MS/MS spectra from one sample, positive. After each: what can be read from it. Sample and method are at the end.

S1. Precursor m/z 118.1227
"42.0347","0.06"
"44.0503","1.00" "C2H6N+ (C4H10O lost)"
"44.9910","0.02"
"45.0339","0.45" "C2H5O+ (C4H11N lost)"
"46.0652","0.06" "C2H8N+ (C4H8O lost)"
"53.9395","0.03"
"55.9350","0.04"
"58.0658","0.75" "C3H8N+ (C3H8O lost)"
"59.0478","0.01"
"59.0734","0.60"
"62.9809","0.03"
"65.0365","0.01"
"67.9355","0.04"
"70.0651","0.05" "C4H8N+ (C2H8O lost)"
"71.0717","0.02"
"71.9299","0.06"
"72.0809","0.61" "C4H10N+ (C2H6O lost)"
"72.9355","0.11"
"73.9372","0.07"
"74.0968","0.27" "C4H12N+ (C2H4O lost)"
"86.0953","0.02"
"88.0142","0.02"
"89.9313","0.02"
"90.0416","0.05"
"90.9010","0.02"
"91.0526","0.12"
"100.1119","0.41" "C6H14N+ (H2O lost)"
"118.1224","0.15" "C6H16NO+ (precursor)"
-> [M+H]+ of C6H15NO. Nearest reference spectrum N,N-Diethylethanolamine, CCN(CC)CCO; the fit is partial, so an isomer is as likely. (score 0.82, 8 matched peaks).

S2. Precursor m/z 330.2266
"60.0816","0.95" "C3H10N+"
"69.0688","0.10" "C5H9+"
"71.0869","0.09"
"81.0344","0.10" "C5H5O+"
"82.0013","0.07"
"83.0508","0.10"
"84.0801","0.07" "C5H10N+"
"85.0287","1.00" "C4H5O2+"
"91.0549","0.18" "C7H7+"
"97.0632","0.09"
"100.0824","0.08"
"107.0834","0.16"
"109.1006","0.43" "C8H13+"
"120.0805","0.07" "C8H10N+"
"123.1162","0.08" "C9H15+"
"127.0774","0.09"
"133.1012","0.42" "C10H13+"
"134.1010","0.09"
"141.1260","0.41" "C9H17O+"
"144.0985","0.17"
"151.1083","0.10"
"169.1207","0.26" "C10H17O2+"
"169.8611","0.07"
"210.0905","0.12"
"271.1519","0.10" "C14H23O5+ (C3H9N lost)"
"283.9970","0.14"
"286.9970","0.08"
"330.2250","0.70" "C17H32NO5+ (precursor)"
-> Level 3: CAR 10:1;O | C17H31NO5 | [M+H]+.

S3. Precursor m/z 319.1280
"84.0806","0.02"
"136.0758","0.04" "C8H10NO+"
"136.1097","0.02"
"166.0497","0.02"
"173.0809","0.03"
"186.0903","0.04" "C12H12NO+"
"188.0677","0.03"
"189.1020","0.03"
"197.0835","0.03"
"212.1062","0.05" "C14H14NO+"
"214.0839","0.08"
"228.0996","0.14"
"240.0889","0.06"
"241.0943","0.18" "C11H15NO5+•"
"242.0845","0.04"
"255.1109","1.00" "C15H15N2O2+ (CH2O2 + H2O lost)"
"256.0958","0.70" "C15H14NO3+ (CH5NO2 lost)"
"257.0966","0.03"
"257.1231","0.04"
"258.0961","0.04"
"259.1023","0.02"
"266.0809","0.04"
"274.1006","0.03"
"283.1075","0.09" "C16H15N2O3+ (2 H2O lost)"
"284.0893","0.19" "C16H14NO4+ (H2O + NH3 lost)"
"301.1148","0.08"
"302.0992","0.33" "C16H16NO5+ (NH3 lost)"
"303.0987","0.03"
-> Ion C16H19N2O5+, likely [M+H]+ of C16H18N2O5; structure open. (p = 0.87).
Possible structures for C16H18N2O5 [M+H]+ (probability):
- C=CC1=C(C)C(=O)NC1=CC1(O)NC(=O)C(CCC(=O)O)=C1C (16%)
- C=CC1=C(C)C(=O)NC1(O)C=C1NC(=O)C(CCC(=O)O)=C1C (15%)
- C=CC1=C(C)C(O)(C=C2NC(=O)C(CCC(=O)O)=C2C)NC1=O (12%)
- C=CC1=C(C)C(=CC2(O)NC(=O)C(CCC(=O)O)=C2C)NC1=O (12%)
- other (45%)

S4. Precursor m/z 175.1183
"60.0562","0.26"
"69.0530","0.02"
"70.0655","1.00" "C4H8N+"
"71.0488","0.05" "C4H7O+"
"72.0811","0.04" "C4H10N+"
"80.9736","0.02"
"88.9788","0.01"
"98.0597","0.03"
"100.9911","0.02"
"116.0703","0.11" "C5H10NO2+ (*CCCC(N)C(=O)O)"
"130.0966","0.07" "C5H12N3O+ (CH3NO lost)"
"145.0964","0.01"
"158.0904","0.02"
"160.0506","0.04"
"175.1150","0.02"
-> Arginine, C6H14N4O2, [M+H]+, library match (level 2). SMILES N=C(N)NCCCC(N)C(=O)O. Belongs to Organic acids and derivatives > Carboxylic acids and derivatives. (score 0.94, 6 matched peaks).

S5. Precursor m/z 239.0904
"43.0548","0.26" "C3H7+"
"55.0186","0.17" "C3H3O+"
"69.0703","0.04"
"71.0495","0.11" "C4H7O+"
"71.0853","0.07" "C5H11+"
"91.0552","0.12" "C7H7+"
"93.0684","0.17" "C7H9+"
"100.1137","0.11"
"105.0715","0.12"
"117.0678","0.06"
"121.0664","0.04"
"123.0433","0.09" "C7H7O2+"
"123.0781","0.09"
"133.0637","0.09" "C9H9O+"
"149.0265","0.05"
"149.0945","0.16"
"151.0471","0.07"
"151.0748","0.07" "C9H11O2+ (C3H4O3 lost)"
"161.0576","0.09"
"165.0558","0.17"
"167.9115","0.04"
"175.0707","0.06"
"179.0694","0.53" "C10H11O3+ (C2H4O2 lost)"
"193.0514","0.07"
"193.0849","1.00" "C11H13O3+ (CH2O2 lost)"
"193.1310","0.09"
"202.0771","0.06"
"221.0784","0.06"
-> Ion C12H15O5+, likely [M+H]+ of C12H14O5; structure open. (p = 0.75).
Possible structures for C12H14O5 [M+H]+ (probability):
- 3-carboxy-4-methyl-5-propylene-2-furanpropanoic acid, CC=Cc1oc(CCC(=O)O)c(C(=O)O)c1C (40%)
- 3,4-dimethyl-5-carboxyethyl-2-furanacrylic acid, Cc1c(C=CC(=O)O)oc(CCC(=O)O)c1C (5%)
- other (55%)

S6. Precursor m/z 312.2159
"57.0345","0.02"
"57.0705","0.04"
"60.0811","0.19" "C3H10N+"
"61.0851","0.01"
"67.0545","0.05" "C5H7+"
"69.0695","0.02"
"71.0482","0.01"
"81.0696","0.09" "C6H9+"
"85.0286","1.00" "C4H5O2+"
"86.0316","0.09"
"87.0331","0.04"
"93.0705","0.01"
"97.0653","0.02"
"103.0365","0.01"
"107.0864","0.09" "C8H11+"
"109.1006","0.18" "C8H13+"
"123.1151","0.02"
"130.0824","0.02"
"133.1010","0.03"
"137.0595","0.02"
"144.1022","0.04" "C7H14NO2+"
"151.1097","0.09"
"159.0861","0.01"
"163.0051","0.02"
"163.0507","0.01"
"235.0457","0.02"
"253.1424","0.01"
"312.2154","0.13" "C17H30NO4+ (precursor)"
-> acylcarnitine; CAR 10:2; C17H29NO4; [M+H]+.

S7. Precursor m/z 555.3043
"70.0653","0.05" "C4H8N+"
"72.0808","0.12" "C4H10N+"
"84.0794","0.02"
"86.0230","0.01"
"86.0963","0.07" "C5H12N+"
"112.0837","0.01"
"129.1002","0.01"
"157.1069","0.04"
"186.1200","0.02"
"193.0837","0.01"
"237.1349","0.05" "C11H17N4O2+"
"294.1657","0.01"
"325.6877","0.01"
"371.2056","0.03"
"397.7070","0.02"
"399.1998","0.02"
"408.2347","0.07" "C18H30N7O4+"
"433.2337","0.03" "C24H29N6O2+"
"468.2599","0.01"
"469.2620","0.02"
"482.7602","0.03"
"490.2729","0.02"
"509.2966","0.02"
"510.2798","0.04" "C26H36N7O4+ (CH3NO lost)"
"512.1522","0.01"
"527.3073","0.68" "C26H39N8O4+ (CO lost)"
"528.3129","0.10"
"555.3021","1.00" "C27H39N8O5+ (precursor)"
-> Ion C27H39N8O5+, likely [M+H]+ of C27H38N8O5; structure open. Likely class: Carboxylic acids and derivatives. (p = 0.91).
Possible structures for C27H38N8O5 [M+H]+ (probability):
- N=C(N)NCCCC1NC(=O)C(Cc2ccccc2)NC(=O)CNC(=O)C2CCCN2C(=O)C2CCCN2C1=O (in silico) (7%)
- N=C(N)NCCCC1NC(=O)C2CCCN2C(=O)C(Cc2ccccc2)NC(=O)CNC(=O)C2CCCN2C1=O (in silico) (5%)
- N=C(N)NCCCC1NC(=O)C2CCCN2C(=O)CNC(=O)C2CCCN2C(=O)C(Cc2ccccc2)NC1=O (in silico) (3%)
- other (85%)

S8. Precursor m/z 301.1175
"43.0184","0.08" "C2H3O+"
"55.0179","0.11" "C3H3O+"
"96.0796","0.07" "C6H10N+"
"100.1107","0.07"
"107.0865","0.06" "C8H11+"
"155.9789","0.06"
"158.9956","0.05"
"161.9987","0.06"
"164.8715","0.09"
"165.0324","0.07"
"181.0630","0.05" "C13H9O+"
"185.1176","0.07"
"186.0522","0.06"
"193.0265","0.05"
"199.1253","0.05"
"210.0863","0.14"
"213.1024","0.18" "C13H13N2O+ (C3H4O3 lost)"
"213.8629","0.05"
"226.0748","0.06"
"227.0782","0.12"
"227.1160","0.27" "C14H15N2O+ (C2H2O3 lost)"
"240.0876","0.20" "C14H12N2O2+•"
"241.0963","0.43" "C14H13N2O2+ (C2H4O2 lost)"
"255.1113","1.00" "C15H15N2O2+ (CH2O2 lost)"
"265.0512","0.06"
"273.0544","0.07"
"273.1182","0.06"
"283.1031","0.10"
-> Ion C16H17N2O4+, likely [M+H]+ of C16H16N2O4; structure open. (p = 0.79).

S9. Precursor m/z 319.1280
"86.0964","0.02"
"110.0721","0.04"
"136.0742","0.02"
"184.1084","0.02"
"200.1068","0.04"
"210.0896","0.04" "C14H12NO+"
"212.1001","0.04"
"213.0975","0.03"
"226.0759","0.04"
"227.0805","0.06" "C13H11N2O2+ (C3H8O3 lost)"
"227.1137","0.08"
"228.1012","0.10" "C14H14NO2+ (C2H5NO3 lost)"
"238.0858","0.02"
"240.0888","0.06"
"241.0960","0.65" "C14H13N2O2+ (C2H6O3 lost)"
"242.0799","0.06" "C14H12NO3+ (C2H7NO2 lost)"
"242.0987","0.05"
"255.1118","1.00" "C15H15N2O2+ (CH2O2 + H2O lost)"
"256.0955","0.91" "C15H14NO3+ (CH5NO2 lost)"
"257.1007","0.03"
"266.0796","0.03"
"268.0829","0.04"
"273.1244","0.03"
"283.1061","0.98" "C16H15N2O3+ (2 H2O lost)"
"284.0931","0.08" "C16H14NO4+ (H2O + NH3 lost)"
"301.1170","0.07" "C16H17N2O4+ (H2O lost)"
"302.1016","0.27" "C16H16NO5+ (NH3 lost)"
"303.1024","0.03"
-> Ion C16H19N2O5+, likely [M+H]+ of C16H18N2O5; structure open. (p = 0.70).
Possible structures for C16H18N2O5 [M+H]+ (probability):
- C=CC1=C(C)C(=O)NC1(O)C=C1NC(=O)C(CCC(=O)O)=C1C (8%)
- C=CC1=C(C)C(O)(C=C2NC(=O)C(CCC(=O)O)=C2C)NC1=O (6%)
- other (86%)

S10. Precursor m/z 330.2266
"43.0543","0.20" "C3H7+"
"60.0810","0.39" "C3H10N+"
"67.0549","0.19" "C5H7+"
"83.0482","0.10" "C5H7O+"
"84.0433","0.24" "C4H6NO+"
"85.0281","1.00" "C4H5O2+"
"86.0956","0.27" "C5H12N+"
"91.0540","0.17" "C7H7+"
"107.0603","0.11"
"109.0989","0.26"
"110.0693","0.35"
"115.0768","0.17"
"120.8808","0.10"
"127.0747","0.10" "C7H11O2+"
"133.0970","0.21"
"148.1205","0.18"
"151.0983","0.33" "C9H13NO+•"
"156.0797","0.18" "C11H10N+"
"159.0930","0.14"
"164.0818","0.15" "C10H12O2+•"
"169.1208","0.83" "C10H17O2+"
"225.0986","0.13"
"246.0919","0.21"
"271.1552","0.15" "C14H23O5+ (C3H9N lost)"
"284.2172","0.11"
"285.1809","0.19"
"297.1450","0.13"
"330.2280","0.76" "C17H32NO5+ (precursor)"
-> CAR 10:1;O, C17H31NO5, [M+H]+; acylcarnitine by its class-specific fragments. Only the carbons, unsaturation and extra oxygens of the chain are known.

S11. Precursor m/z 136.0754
"41.0394","0.04" "C3H5+ (C5H5NO lost)"
"42.0343","0.31" "C2H4N+ (C6H6O lost)"
"43.0173","0.13" "C2H3O+ (C6H7N lost)"
"43.0288","0.14"
"44.0141","0.06" "CH2NO+ (C7H8 lost)"
"53.0390","0.29" "C4H5+ (C4H5NO lost)"
"65.0392","0.23" "C5H5+ (C3H5NO lost)"
"67.0543","0.16" "C5H7+ (C3H3NO lost)"
"68.0131","0.08" "C3H2NO+ (C5H8 lost)"
"68.0493","0.19" "C4H6N+ (C4H4O lost)"
"77.0403","0.60"
"78.0464","0.07"
"79.0534","0.09" "C6H7+ (C2H3NO lost)"
"79.9421","0.26"
"80.0504","0.14" "C5H6N+ (C3H4O lost)"
"82.9798","0.14"
"91.0540","0.82" "C7H7+ (CH3NO lost)"
"92.0559","0.11"
"93.0578","1.00" "C6H7N+•"
"94.0657","0.08" "C6H8N+ (C2H2O lost)"
"108.0602","0.06"
"108.0806","0.35" "C7H10N+ (CO lost)"
"109.0071","0.05"
"109.0823","0.11"
"117.0602","0.09"
"119.0336","0.34"
"121.0630","0.06"
"136.0750","0.25" "C8H10NO+ (precursor)"
-> Composition C8H10NO+; not identified further. (p = 0.99).

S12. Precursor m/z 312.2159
"59.0490","0.04" "C3H7O+"
"60.0805","0.18" "C3H10N+"
"69.0317","0.03"
"73.0523","0.03"
"79.0528","0.03"
"81.0709","0.04"
"85.0276","1.00" "C4H5O2+"
"86.0314","0.23"
"87.0322","0.13"
"93.0693","0.25" "C7H9+"
"95.0443","0.03"
"95.0845","0.15" "C7H11+"
"103.0382","0.06" "C4H7O3+"
"109.0641","0.07" "C7H9O+"
"121.0972","0.03"
"123.1155","0.17" "C9H15+"
"132.0869","0.03"
"137.0558","0.05"
"151.0710","0.03"
"151.1081","0.07"
"206.1232","0.08"
"230.1293","0.03"
"235.1192","0.03"
"253.1412","0.08" "C14H21O4+ (C3H9N lost)"
"263.0948","0.03"
"281.0541","0.07"
"294.1484","0.03"
"312.2139","0.11" "C17H30NO4+ (precursor)"
-> CAR 10:2, C17H29NO4, [M+H]+; acylcarnitine by its class-specific fragments. Double-bond position and branching are not determined.

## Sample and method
Source: Homo sapiens
Instrument: 6545 Q-TOF LC/MS
Title: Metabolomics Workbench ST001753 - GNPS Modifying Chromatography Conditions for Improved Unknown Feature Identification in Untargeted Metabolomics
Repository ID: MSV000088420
